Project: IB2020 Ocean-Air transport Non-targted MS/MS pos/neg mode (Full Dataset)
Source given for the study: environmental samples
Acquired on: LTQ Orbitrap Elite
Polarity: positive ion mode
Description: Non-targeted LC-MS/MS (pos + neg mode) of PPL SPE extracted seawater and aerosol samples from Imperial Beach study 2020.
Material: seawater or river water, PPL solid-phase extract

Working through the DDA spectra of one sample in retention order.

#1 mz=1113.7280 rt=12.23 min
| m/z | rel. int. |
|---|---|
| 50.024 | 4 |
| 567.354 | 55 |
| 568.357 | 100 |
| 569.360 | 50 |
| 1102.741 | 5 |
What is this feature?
Unknown.

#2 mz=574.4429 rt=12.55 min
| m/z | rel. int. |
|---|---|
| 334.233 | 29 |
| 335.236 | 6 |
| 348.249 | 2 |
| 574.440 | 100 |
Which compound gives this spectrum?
C33H61NNaO5+; most likely C33H61NO5 as [M+Na]+. No structure assigned. Likely class: Carboxylic acids and derivatives. (p = 0.99).
Candidates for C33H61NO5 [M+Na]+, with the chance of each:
  CC(C)CCCCCCCC=CCCC(=O)OC(CCCCCCCCCCC(C)C)CC(=O)NCC(=O)O 0.24
  2-[8-[(Z)-pentadec-9-enoyl]oxyhexadecanoylamino]acetic acid, CCCCCC=CCCCCCCCC(=O)OC(CCCCCCCC)CCCCCCC(=O)NCC(=O)O 0.13
  not listed 0.63
Peak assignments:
  574.440 precursor
  348.249 C19H35NNaO3+
  334.233 C18H33NNaO3+

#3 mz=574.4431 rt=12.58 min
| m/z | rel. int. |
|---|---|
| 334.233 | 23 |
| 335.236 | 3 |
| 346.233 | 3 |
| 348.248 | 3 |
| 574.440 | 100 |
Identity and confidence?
C33H61NNaO5+; most likely C33H61NO5 as [M+Na]+. No structure assigned. Likely class: Carboxylic acids and derivatives. (p = 0.99).
Candidates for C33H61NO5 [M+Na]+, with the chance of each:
  CC(C)CCCCCCCC=CCCC(=O)OC(CCCCCCCCCCC(C)C)CC(=O)NCC(=O)O 0.24
  2-[8-[(Z)-pentadec-9-enoyl]oxyhexadecanoylamino]acetic acid, CCCCCC=CCCCCCCCC(=O)OC(CCCCCCCC)CCCCCCC(=O)NCC(=O)O 0.13
  not listed 0.63
Peak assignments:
  574.440 precursor
  348.248 C19H35NNaO3+
  346.233 C19H33NNaO3+
  334.233 C18H33NNaO3+

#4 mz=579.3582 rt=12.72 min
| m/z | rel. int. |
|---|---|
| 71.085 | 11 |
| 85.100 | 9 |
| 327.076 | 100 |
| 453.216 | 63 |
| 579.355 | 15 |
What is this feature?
C36H52O4P+; most likely C36H51O4P as [M+H]+. No structure assigned. Likely class: Organic phosphoric acids and derivatives. (p = 0.97).
Candidates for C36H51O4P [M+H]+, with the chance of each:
  bis(4-nonylphenyl) phenyl phosphate, CCCCCCCCCc1ccc(OP(=O)(Oc2ccccc2)Oc2ccc(CCCCCCCCC)cc2)cc1 0.05
  bis(2-nonylphenyl) phenyl phosphate, CCCCCCCCCc1ccccc1OP(=O)(Oc1ccccc1)Oc1ccccc1CCCCCCCCC 0.05
  not listed 0.90
Peak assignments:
  579.355 precursor
  453.216 C27H34O4P+
  327.076 C18H16O4P+
  85.100 C6H13+
  71.085 C5H11+

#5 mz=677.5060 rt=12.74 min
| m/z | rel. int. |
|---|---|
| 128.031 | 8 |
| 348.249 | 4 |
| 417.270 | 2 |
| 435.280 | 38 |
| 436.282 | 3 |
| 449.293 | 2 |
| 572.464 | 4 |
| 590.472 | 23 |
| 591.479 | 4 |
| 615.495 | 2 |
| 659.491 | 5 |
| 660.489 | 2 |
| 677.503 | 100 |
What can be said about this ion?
C37H70N2NaO7+; most likely C37H70N2O7 as [M+Na]+. No structure assigned. Likely class: Carboxylic acids and derivatives. (p = 0.99).
Candidates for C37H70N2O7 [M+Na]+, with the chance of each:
  CC(C)CCCCCCCCCCCC(=O)OC(CCCCCCCCCCCC(C)C)CC(=O)NCC(=O)NC(CO)C(=O)O 0.48
  NAGlySer 15:0/17:0, CCCCCCCCCCCCCCC(=O)OC(CCCCCCCC)CCCCCCCC(=O)NCC(=O)NC(CO)C(=O)O 0.07
  CCCC(C)CCCCCCCCCC(CC(=O)NCC(=O)NC(CO)C(=O)O)OC(=O)CCCCCCCCCCCC(C)C 0.05
  not listed 0.40
Peak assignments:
  677.503 precursor
  659.491 C37H68N2NaO6+ (H2O lost)
  590.472 C34H65NNaO5+ (C3H5NO2 lost)
  572.464 C36H62NO4+
  435.280 C22H40N2NaO5+
  417.270 C22H38N2NaO4+
  348.249 C19H35NNaO3+
  128.031 C3H7NNaO3+

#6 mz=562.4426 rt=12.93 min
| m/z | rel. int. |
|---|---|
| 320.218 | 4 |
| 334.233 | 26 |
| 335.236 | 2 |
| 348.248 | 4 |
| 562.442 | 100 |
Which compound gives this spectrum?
C32H61NNaO5+; most likely C32H61NO5 as [M+Na]+. No structure assigned. Likely class: Carboxylic acids and derivatives. (p = 0.99).
Candidates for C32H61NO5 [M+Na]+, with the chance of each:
  2-(8-tetradecanoyloxyhexadecanoylamino)acetic acid, CCCCCCCCCCCCCC(=O)OC(CCCCCCCC)CCCCCCC(=O)NCC(=O)O 0.14
  CC(C)CCCCCCCCCCC(=O)OC(CCCCCCCCCCC(C)C)CC(=O)NCC(=O)O 0.07
  CCCCCCCCCCCCCC(=O)OC(CCCCCCCCCCCCC)CC(=O)NCC(=O)O (in silico) 0.06
  not listed 0.73
Peak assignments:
  562.442 precursor
  348.248 C19H35NNaO3+
  334.233 C18H33NNaO3+
  320.218 C17H31NNaO3+

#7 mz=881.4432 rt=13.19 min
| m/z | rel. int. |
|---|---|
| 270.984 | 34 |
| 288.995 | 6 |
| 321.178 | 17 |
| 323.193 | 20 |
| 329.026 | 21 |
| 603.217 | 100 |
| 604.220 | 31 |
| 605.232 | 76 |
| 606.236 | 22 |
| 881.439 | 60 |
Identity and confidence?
Unknown.

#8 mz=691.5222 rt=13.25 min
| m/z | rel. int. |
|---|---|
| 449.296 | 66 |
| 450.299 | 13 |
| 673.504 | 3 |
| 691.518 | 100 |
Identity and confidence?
C38H72N2NaO7+; most likely C38H72N2O7 as [M+Na]+. No structure assigned. (p = 0.92).
Candidates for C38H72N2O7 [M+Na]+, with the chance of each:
  CC(C)CCCCCCCCCCCC(=O)OC(CCCCCCCCCCCC(C)C)CC(=O)NCCC(=O)NC(CO)C(=O)O 0.10
  COC(=O)C(CO)NC(=O)CNC(=O)CC(CCCCCCCCCCCC(C)C)OC(=O)CCCCCCCCCCCC(C)C (in silico) 0.10
  CC(C)CCCCCCCCCCCC(=O)OC(CCCCCCCCCCCC(C)C)CC(=O)NCC(=O)NC(C(=O)O)C(C)O 0.04
  CC(C)CCCCCCCCCCCCC(CC(=O)NCC(=O)NC(CO)C(=O)O)OC(=O)CCCCCCCCCCCC(C)C (in silico) 0.03
  not listed 0.73
Peak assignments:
  691.518 precursor
  449.296 C23H42N2NaO5+

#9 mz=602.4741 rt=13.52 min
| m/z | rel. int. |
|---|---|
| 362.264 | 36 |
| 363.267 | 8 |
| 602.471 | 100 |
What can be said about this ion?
C35H65NNaO5+; most likely C35H65NO5 as [M+Na]+. No structure assigned. (p = 0.99).
Candidates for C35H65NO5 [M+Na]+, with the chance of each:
  COC(=O)CNC(=O)CC(CCCCCCCCCCCC(C)C)OC(=O)CCC=CCCCCCCCC(C)C 0.13
  2-[9-[(Z)-pentadec-9-enoyl]oxyoctadecanoylamino]acetic acid, CCCCCC=CCCCCCCCC(=O)OC(CCCCCCCCC)CCCCCCCC(=O)NCC(=O)O 0.12
  CC(C)CCCCCCCC=CCCC(=O)OC(CCCCCCCCCCCCC(C)C)CC(=O)NCC(=O)O (in silico) 0.07
  not listed 0.68
Peak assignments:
  602.471 precursor
  362.264 C20H37NNaO3+

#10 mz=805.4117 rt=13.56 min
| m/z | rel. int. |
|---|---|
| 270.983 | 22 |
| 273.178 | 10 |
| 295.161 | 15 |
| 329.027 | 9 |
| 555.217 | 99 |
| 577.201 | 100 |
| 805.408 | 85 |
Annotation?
No confident match or formula.

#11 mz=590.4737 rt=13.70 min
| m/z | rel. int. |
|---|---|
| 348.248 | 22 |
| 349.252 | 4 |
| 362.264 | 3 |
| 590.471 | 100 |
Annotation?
C34H65NNaO5+; most likely C34H65NO5 as [M+Na]+. No structure assigned. Likely class: Carboxylic acids and derivatives. (p = 0.99).
Candidates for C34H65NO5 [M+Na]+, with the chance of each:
  CC(C)CCCCCCCCCCCC(=O)OC(CCCCCCCCCCCC(C)C)CC(=O)NCC(=O)O 0.30
  NAGly 15:0/17:0, CCCCCCCCCCCCCCC(=O)OC(CCCCCCCC)CCCCCCCC(=O)NCC(=O)O 0.19
  CCCCCCCCCCCCCCC(CC(=O)NCC(=O)O)OC(=O)CCCCCCCCCCCC(C)C 0.06
  not listed 0.45
Peak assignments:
  590.471 precursor
  362.264 C20H37NNaO3+
  348.248 C19H35NNaO3+

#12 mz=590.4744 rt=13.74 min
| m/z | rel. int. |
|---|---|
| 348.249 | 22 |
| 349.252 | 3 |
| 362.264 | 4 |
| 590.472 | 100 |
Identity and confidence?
C34H65NNaO5+; most likely C34H65NO5 as [M+Na]+. No structure assigned. Likely class: Carboxylic acids and derivatives. (p = 0.99).
Candidates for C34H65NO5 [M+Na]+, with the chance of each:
  CC(C)CCCCCCCCCCCC(=O)OC(CCCCCCCCCCCC(C)C)CC(=O)NCC(=O)O 0.30
  NAGly 15:0/17:0, CCCCCCCCCCCCCCC(=O)OC(CCCCCCCC)CCCCCCCC(=O)NCC(=O)O 0.19
  CCCCCCCCCCCCCCC(CC(=O)NCC(=O)O)OC(=O)CCCCCCCCCCCC(C)C 0.06
  not listed 0.45
Peak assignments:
  590.472 precursor
  362.264 C20H37NNaO3+
  348.249 C19H35NNaO3+

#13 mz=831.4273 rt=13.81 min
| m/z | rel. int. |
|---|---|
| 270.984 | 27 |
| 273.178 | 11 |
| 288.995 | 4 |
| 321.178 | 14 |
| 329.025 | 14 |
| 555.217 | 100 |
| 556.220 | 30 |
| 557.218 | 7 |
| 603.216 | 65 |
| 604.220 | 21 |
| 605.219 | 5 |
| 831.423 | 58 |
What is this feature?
No annotation.

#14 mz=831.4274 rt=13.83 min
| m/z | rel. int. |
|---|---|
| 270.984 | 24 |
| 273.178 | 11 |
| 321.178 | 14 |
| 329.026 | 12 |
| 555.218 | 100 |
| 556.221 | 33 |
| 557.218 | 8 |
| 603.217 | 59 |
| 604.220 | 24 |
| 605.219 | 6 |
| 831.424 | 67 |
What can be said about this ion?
No annotation.

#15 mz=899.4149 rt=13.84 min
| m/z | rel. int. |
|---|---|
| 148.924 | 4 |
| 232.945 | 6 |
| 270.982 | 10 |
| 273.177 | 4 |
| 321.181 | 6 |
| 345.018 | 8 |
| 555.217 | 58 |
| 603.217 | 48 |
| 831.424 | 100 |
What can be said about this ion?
No annotation.

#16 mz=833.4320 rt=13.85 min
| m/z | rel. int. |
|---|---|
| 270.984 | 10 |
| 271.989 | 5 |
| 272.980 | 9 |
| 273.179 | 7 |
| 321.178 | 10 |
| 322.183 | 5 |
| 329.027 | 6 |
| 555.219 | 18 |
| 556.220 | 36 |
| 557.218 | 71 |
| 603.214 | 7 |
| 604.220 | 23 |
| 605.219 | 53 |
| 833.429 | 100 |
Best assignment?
Unassigned.

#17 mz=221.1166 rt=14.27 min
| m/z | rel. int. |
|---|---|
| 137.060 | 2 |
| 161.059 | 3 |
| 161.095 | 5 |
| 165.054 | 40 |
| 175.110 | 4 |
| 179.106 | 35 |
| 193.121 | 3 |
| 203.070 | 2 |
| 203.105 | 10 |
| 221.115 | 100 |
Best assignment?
The ion is C13H17O3+. (p = 1.00).
Peak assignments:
  221.115 precursor
  203.105 C13H15O2+ (H2O lost)
  193.121 C12H17O2+ (CO lost)
  179.106 C11H15O2+ (C2H2O lost)
  175.110 C12H15O+ (CH2O2 lost)
  165.054 C9H9O3+ (C4H8 lost)
  161.095 C11H13O+ (C2H4O2 lost)
  161.059 C10H9O2+ (C3H8O lost)
  137.060 C8H9O2+ (C5H8O lost)

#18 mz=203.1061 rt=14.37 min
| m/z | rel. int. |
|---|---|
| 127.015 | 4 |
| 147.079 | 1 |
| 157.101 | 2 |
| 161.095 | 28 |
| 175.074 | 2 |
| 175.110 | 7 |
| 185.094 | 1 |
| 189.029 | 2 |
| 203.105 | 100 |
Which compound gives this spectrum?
The ion is C13H15O2+. (p = 1.00).
Peak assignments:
  203.105 precursor
  175.110 C12H15O+ (CO lost)
  175.074 C11H11O2+ (C2H4 lost)
  161.095 C11H13O+ (C2H2O lost)
  157.101 C12H13+ (CH2O2 lost)
  147.079 C10H11O+ (C3H4O lost)

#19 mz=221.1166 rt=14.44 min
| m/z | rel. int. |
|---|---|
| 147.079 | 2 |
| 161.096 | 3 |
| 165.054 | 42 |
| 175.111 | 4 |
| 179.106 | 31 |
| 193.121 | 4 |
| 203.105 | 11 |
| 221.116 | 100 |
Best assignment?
The ion is C13H17O3+. (p = 1.00).
Peak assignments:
  221.116 precursor
  203.105 C13H15O2+ (H2O lost)
  193.121 C12H17O2+ (CO lost)
  179.106 C11H15O2+ (C2H2O lost)
  175.111 C12H15O+ (CH2O2 lost)
  165.054 C9H9O3+ (C4H8 lost)
  161.096 C11H13O+ (C2H4O2 lost)
  147.079 C10H11O+ (C3H6O2 lost)

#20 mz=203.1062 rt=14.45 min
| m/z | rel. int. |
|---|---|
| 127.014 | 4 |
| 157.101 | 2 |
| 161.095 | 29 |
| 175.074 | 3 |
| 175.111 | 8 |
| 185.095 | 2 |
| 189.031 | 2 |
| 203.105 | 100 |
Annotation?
The ion is C13H15O2+. (p = 1.00).
Peak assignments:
  203.105 precursor
  185.095 C13H13O+ (H2O lost)
  175.111 C12H15O+ (CO lost)
  175.074 C11H11O2+ (C2H4 lost)
  161.095 C11H13O+ (C2H2O lost)
  157.101 C12H13+ (CH2O2 lost)
